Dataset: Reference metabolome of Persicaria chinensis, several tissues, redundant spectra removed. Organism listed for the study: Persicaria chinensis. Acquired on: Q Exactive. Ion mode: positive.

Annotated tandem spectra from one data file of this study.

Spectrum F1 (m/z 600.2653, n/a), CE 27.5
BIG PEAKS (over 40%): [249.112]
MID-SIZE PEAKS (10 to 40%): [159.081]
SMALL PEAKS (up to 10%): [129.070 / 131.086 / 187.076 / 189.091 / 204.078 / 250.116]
C28H42NO13+; most likely C28H38O13 as [M+NH4]+. No structure assigned. Estimated probability 1.00.
Peaks: 129.070 = C10H9+; 131.086 = C10H11+; 159.081 = C11H11O+; 187.076 = C12H11O2+; 189.091 = C12H13O2+; 249.112 = C14H17O4+
Structure candidates for C28H38O13 [M+NH4]+, most likely first: Lyoniresinol 9'-glucoside, COc1cc(C2c3c(cc(OC)c(O)c3OC)CC(CO)C2COC2OC(CO)C(O)C(O)C2O)cc(OC)c1O 0.26; Lyoniresinol 9-glucoside, COc1cc(C2c3c(cc(OC)c(O)c3OC)CC(COC3OC(CO)C(O)C(O)C3O)C2CO)cc(OC)c1O 0.07; something else 0.67

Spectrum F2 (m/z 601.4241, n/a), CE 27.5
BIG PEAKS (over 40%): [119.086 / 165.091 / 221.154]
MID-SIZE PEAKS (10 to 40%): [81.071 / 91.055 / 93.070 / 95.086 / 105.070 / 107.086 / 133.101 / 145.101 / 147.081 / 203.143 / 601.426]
The ion is C40H57O4+. Estimated probability 1.00.
Peaks: 81.071 = C6H9+; 91.055 = C7H7+; 93.070 = C7H9+; 95.086 = C7H11+; 105.070 = C8H9+; 107.086 = C8H11+; 119.086 = C9H11+; 133.101 = C10H13+; 145.101 = C11H13+; 147.081 = C10H11O+; 165.091 = C10H13O2+; 203.143 = C14H19O+; 221.154 = C14H21O2+; 601.426 = precursor

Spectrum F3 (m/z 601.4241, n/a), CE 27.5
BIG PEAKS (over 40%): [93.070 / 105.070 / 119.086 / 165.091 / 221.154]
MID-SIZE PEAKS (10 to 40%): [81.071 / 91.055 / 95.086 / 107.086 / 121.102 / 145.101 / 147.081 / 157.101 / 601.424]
The ion is C40H57O4+. Estimated probability 0.98.
Peaks: 81.071 = C6H9+; 91.055 = C7H7+; 93.070 = C7H9+; 95.086 = C7H11+; 105.070 = C8H9+; 107.086 = C8H11+; 119.086 = C9H11+; 121.102 = C9H13+; 145.101 = C11H13+; 147.081 = C10H11O+; 157.101 = C12H13+; 165.091 = C10H13O2+; 221.154 = C14H21O2+; 601.424 = precursor

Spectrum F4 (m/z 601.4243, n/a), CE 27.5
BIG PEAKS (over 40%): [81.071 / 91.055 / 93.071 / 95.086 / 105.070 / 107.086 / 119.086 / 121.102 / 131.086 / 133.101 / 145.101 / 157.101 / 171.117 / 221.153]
The ion is C40H57O4+. Estimated probability 0.99.
Peaks: 81.071 = C6H9+; 91.055 = C7H7+; 93.071 = C7H9+; 95.086 = C7H11+; 105.070 = C8H9+; 107.086 = C8H11+; 119.086 = C9H11+; 121.102 = C9H13+; 131.086 = C10H11+; 133.101 = C10H13+; 145.101 = C11H13+; 157.101 = C12H13+; 171.117 = C13H15+; 221.153 = C14H21O2+

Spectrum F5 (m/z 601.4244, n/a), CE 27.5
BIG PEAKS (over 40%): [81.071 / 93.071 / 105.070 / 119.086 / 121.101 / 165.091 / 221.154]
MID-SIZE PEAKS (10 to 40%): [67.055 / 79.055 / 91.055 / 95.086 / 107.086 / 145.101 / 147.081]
The ion is C40H57O4+. Estimated probability 0.98.
Peaks: 67.055 = C5H7+; 79.055 = C6H7+; 81.071 = C6H9+; 91.055 = C7H7+; 93.071 = C7H9+; 95.086 = C7H11+; 105.070 = C8H9+; 107.086 = C8H11+; 119.086 = C9H11+; 121.101 = C9H13+; 145.101 = C11H13+; 147.081 = C10H11O+; 165.091 = C10H13O2+; 221.154 = C14H21O2+

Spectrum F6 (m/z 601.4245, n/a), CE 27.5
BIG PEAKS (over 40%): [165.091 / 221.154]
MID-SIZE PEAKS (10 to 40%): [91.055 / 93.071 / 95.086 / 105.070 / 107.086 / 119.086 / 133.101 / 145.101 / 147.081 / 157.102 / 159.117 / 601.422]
The ion is C40H57O4+. Likely class: Prenol lipids. Estimated probability 0.98.
Peaks: 91.055 = C7H7+; 93.071 = C7H9+; 95.086 = C7H11+; 105.070 = C8H9+; 107.086 = C8H11+; 119.086 = C9H11+; 133.101 = C10H13+; 145.101 = C11H13+; 147.081 = C10H11O+; 157.102 = C12H13+; 159.117 = C12H15+; 165.091 = C10H13O2+; 221.154 = C14H21O2+; 601.422 = precursor

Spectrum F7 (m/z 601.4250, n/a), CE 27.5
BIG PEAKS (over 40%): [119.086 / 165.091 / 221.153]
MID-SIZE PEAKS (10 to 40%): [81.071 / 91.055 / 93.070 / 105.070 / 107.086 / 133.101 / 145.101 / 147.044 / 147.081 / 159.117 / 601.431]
The ion is C40H57O4+. Estimated probability 0.98.
Peaks: 81.071 = C6H9+; 91.055 = C7H7+; 93.070 = C7H9+; 105.070 = C8H9+; 107.086 = C8H11+; 119.086 = C9H11+; 133.101 = C10H13+; 145.101 = C11H13+; 147.044 = C9H7O2+; 147.081 = C10H11O+; 159.117 = C12H15+; 165.091 = C10H13O2+; 221.153 = C14H21O2+; 601.431 = precursor

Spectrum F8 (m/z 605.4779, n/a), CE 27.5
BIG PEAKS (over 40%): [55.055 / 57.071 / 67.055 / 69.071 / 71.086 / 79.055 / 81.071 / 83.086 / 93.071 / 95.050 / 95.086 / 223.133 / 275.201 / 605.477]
The ion is C37H65O6+. Estimated probability 0.94.
Peaks: 55.055 = C4H7+; 57.071 = C4H9+; 67.055 = C5H7+; 69.071 = C5H9+; 71.086 = C5H11+; 79.055 = C6H7+; 81.071 = C6H9+; 83.086 = C6H11+; 93.071 = C7H9+; 95.050 = C6H7O+; 95.086 = C7H11+; 223.133 = C13H19O3+; 275.201 = C18H27O2+; 605.477 = precursor

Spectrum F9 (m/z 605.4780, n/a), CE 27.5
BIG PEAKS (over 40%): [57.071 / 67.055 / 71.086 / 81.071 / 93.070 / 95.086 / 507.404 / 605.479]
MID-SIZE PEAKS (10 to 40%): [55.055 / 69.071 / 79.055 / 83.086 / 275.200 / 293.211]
The ion is C37H65O6+. Estimated probability 0.94.
Peaks: 55.055 = C4H7+; 57.071 = C4H9+; 67.055 = C5H7+; 69.071 = C5H9+; 71.086 = C5H11+; 79.055 = C6H7+; 81.071 = C6H9+; 83.086 = C6H11+; 93.070 = C7H9+; 95.086 = C7H11+; 275.200 = C18H27O2+; 293.211 = C18H29O3+; 507.404 = C31H55O5+ (loss of C6H10O); 605.479 = precursor

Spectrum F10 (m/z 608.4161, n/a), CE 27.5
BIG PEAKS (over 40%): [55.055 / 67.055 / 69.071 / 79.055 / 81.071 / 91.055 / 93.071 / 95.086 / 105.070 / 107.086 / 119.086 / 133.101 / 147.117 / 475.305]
C34H58NO8+; most likely C34H54O8 as [M+NH4]+. No structure assigned. Estimated probability 0.94.
Peaks: 55.055 = C4H7+; 67.055 = C5H7+; 69.071 = C5H9+; 79.055 = C6H7+; 81.071 = C6H9+; 91.055 = C7H7+; 93.071 = C7H9+; 95.086 = C7H11+; 105.070 = C8H9+; 107.086 = C8H11+; 119.086 = C9H11+; 133.101 = C10H13+; 147.117 = C11H15+; 475.305 = C28H43O6+

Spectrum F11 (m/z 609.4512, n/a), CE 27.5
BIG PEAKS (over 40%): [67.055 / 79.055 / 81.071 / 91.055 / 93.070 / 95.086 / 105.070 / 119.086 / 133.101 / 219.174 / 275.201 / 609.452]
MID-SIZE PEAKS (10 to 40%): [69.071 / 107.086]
The ion is C39H61O5+. Estimated probability 0.93.
Peaks: 67.055 = C5H7+; 69.071 = C5H9+; 79.055 = C6H7+; 81.071 = C6H9+; 91.055 = C7H7+; 93.070 = C7H9+; 95.086 = C7H11+; 105.070 = C8H9+; 107.086 = C8H11+; 119.086 = C9H11+; 133.101 = C10H13+; 219.174 = C15H23O+; 275.201 = C18H27O2+; 609.452 = precursor

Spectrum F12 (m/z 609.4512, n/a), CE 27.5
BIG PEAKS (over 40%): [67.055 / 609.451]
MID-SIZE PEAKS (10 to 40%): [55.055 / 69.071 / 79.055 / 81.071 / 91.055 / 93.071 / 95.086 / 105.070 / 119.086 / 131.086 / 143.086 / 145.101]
The ion is C39H61O5+. Estimated probability 0.95.
Peaks: 55.055 = C4H7+; 67.055 = C5H7+; 69.071 = C5H9+; 79.055 = C6H7+; 81.071 = C6H9+; 91.055 = C7H7+; 93.071 = C7H9+; 95.086 = C7H11+; 105.070 = C8H9+; 119.086 = C9H11+; 131.086 = C10H11+; 143.086 = C11H11+; 145.101 = C11H13+; 609.451 = precursor

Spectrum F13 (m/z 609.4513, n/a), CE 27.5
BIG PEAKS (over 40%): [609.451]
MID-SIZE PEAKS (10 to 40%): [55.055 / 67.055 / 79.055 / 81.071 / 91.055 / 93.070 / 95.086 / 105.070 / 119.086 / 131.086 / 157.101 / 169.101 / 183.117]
The ion is C39H61O5+. Estimated probability 0.95.
Peaks: 55.055 = C4H7+; 67.055 = C5H7+; 79.055 = C6H7+; 81.071 = C6H9+; 91.055 = C7H7+; 93.070 = C7H9+; 95.086 = C7H11+; 105.070 = C8H9+; 119.086 = C9H11+; 131.086 = C10H11+; 157.101 = C12H13+; 169.101 = C13H13+; 183.117 = C14H15+; 609.451 = precursor

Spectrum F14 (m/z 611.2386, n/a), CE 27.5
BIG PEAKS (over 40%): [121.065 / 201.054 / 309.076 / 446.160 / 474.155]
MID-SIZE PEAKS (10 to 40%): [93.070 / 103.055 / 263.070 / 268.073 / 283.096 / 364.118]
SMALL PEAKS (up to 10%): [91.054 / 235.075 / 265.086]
C35H35N2O8+; most likely C35H34N2O8 as [M+H]+. No structure assigned. Estimated probability 0.97.
Peaks: 91.054 = C7H7+; 93.070 = C7H9+; 103.055 = C8H7+; 121.065 = C8H9O+; 235.075 = C16H11O2+; 263.070 = C17H11O3+; 265.086 = C17H13O3+; 268.073 = C16H12O4+•; 283.096 = C17H15O4+; 309.076 = C18H13O5+; 364.118 = C21H18NO5+; 446.160 = C26H24NO6+; 474.155 = C27H24NO7+

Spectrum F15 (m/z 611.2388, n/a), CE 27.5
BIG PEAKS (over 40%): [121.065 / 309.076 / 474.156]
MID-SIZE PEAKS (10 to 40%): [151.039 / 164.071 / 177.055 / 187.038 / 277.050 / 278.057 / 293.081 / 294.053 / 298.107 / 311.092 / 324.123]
C35H35N2O8+; most likely C35H34N2O8 as [M+H]+. No structure assigned. Estimated probability 0.99.
Peaks: 121.065 = C8H9O+; 151.039 = C8H7O3+; 164.071 = C9H10NO2+; 177.055 = C10H9O3+; 187.038 = C11H7O3+; 277.050 = C17H9O4+; 278.057 = C17H10O4+•; 293.081 = C18H13O4+; 294.053 = C17H10O5+•; 298.107 = C17H16NO4+; 309.076 = C18H13O5+; 311.092 = C18H15O5+; 324.123 = C19H18NO4+; 474.156 = C27H24NO7+
Structure candidates for C35H34N2O8 [M+H]+, most likely first: COc1cc(C2Oc3ccc(C=CC(=O)NCCc4ccc(O)cc4)cc3OC2C(=O)NCCc2ccc(O)cc2)ccc1O 0.14; COc1cc(O)cc(C2Oc3ccc(C=CC(=O)NCCc4ccc(O)cc4)cc3OC2C(=O)NCCc2ccc(O)cc2)c1 0.11; COc1cc(C2Oc3c(O)cc(C=CC(=O)NCCc4ccc(O)cc4)cc3C2C(=O)NCCc2ccc(O)cc2)ccc1O (in silico) 0.05; something else 0.70

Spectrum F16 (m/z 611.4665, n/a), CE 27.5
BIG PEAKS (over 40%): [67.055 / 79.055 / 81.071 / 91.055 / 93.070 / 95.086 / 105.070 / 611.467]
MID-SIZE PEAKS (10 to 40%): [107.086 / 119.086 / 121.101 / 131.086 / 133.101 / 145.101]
The ion is C39H63O5+. Estimated probability 0.99.
Peaks: 67.055 = C5H7+; 79.055 = C6H7+; 81.071 = C6H9+; 91.055 = C7H7+; 93.070 = C7H9+; 95.086 = C7H11+; 105.070 = C8H9+; 107.086 = C8H11+; 119.086 = C9H11+; 121.101 = C9H13+; 131.086 = C10H11+; 133.101 = C10H13+; 145.101 = C11H13+; 611.467 = precursor

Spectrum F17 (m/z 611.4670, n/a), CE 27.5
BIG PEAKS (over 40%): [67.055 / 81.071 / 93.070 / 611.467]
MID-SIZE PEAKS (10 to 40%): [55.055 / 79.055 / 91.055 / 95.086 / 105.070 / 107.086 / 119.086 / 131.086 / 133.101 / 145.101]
The ion is C39H63O5+. Estimated probability 0.99.
Peaks: 55.055 = C4H7+; 67.055 = C5H7+; 79.055 = C6H7+; 81.071 = C6H9+; 91.055 = C7H7+; 93.070 = C7H9+; 95.086 = C7H11+; 105.070 = C8H9+; 107.086 = C8H11+; 119.086 = C9H11+; 131.086 = C10H11+; 133.101 = C10H13+; 145.101 = C11H13+; 611.467 = precursor

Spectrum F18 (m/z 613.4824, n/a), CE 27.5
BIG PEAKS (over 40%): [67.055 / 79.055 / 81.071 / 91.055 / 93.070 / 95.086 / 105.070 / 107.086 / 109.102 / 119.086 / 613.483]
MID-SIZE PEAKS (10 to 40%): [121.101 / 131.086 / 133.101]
C39H65O5+; most likely C39H64O5 as [M+H]+. No structure assigned. Estimated probability 0.98.
Peaks: 67.055 = C5H7+; 79.055 = C6H7+; 81.071 = C6H9+; 91.055 = C7H7+; 93.070 = C7H9+; 95.086 = C7H11+; 105.070 = C8H9+; 107.086 = C8H11+; 109.102 = C8H13+; 119.086 = C9H11+; 121.101 = C9H13+; 131.086 = C10H11+; 133.101 = C10H13+; 613.483 = precursor

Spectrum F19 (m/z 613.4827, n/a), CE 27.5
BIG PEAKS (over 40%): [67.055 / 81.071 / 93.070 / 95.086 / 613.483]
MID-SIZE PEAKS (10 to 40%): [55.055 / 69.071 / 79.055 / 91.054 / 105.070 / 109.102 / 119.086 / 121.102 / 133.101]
C39H65O5+; most likely C39H64O5 as [M+H]+. No structure assigned. Likely class: Glycerolipids. Estimated probability 0.96.
Peaks: 55.055 = C4H7+; 67.055 = C5H7+; 69.071 = C5H9+; 79.055 = C6H7+; 81.071 = C6H9+; 91.054 = C7H7+; 93.070 = C7H9+; 95.086 = C7H11+; 105.070 = C8H9+; 109.102 = C8H13+; 119.086 = C9H11+; 121.102 = C9H13+; 133.101 = C10H13+; 613.483 = precursor

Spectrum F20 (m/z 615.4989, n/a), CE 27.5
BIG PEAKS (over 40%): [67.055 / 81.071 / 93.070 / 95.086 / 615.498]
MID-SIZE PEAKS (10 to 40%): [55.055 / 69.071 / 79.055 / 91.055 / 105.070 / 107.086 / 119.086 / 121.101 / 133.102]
C39H67O5+; most likely C39H66O5 as [M+H]+. No structure assigned. Likely class: Glycerolipids. Estimated probability 0.93.
Peaks: 55.055 = C4H7+; 67.055 = C5H7+; 69.071 = C5H9+; 79.055 = C6H7+; 81.071 = C6H9+; 91.055 = C7H7+; 93.070 = C7H9+; 95.086 = C7H11+; 105.070 = C8H9+; 107.086 = C8H11+; 119.086 = C9H11+; 121.101 = C9H13+; 133.102 = C10H13+; 615.498 = precursor
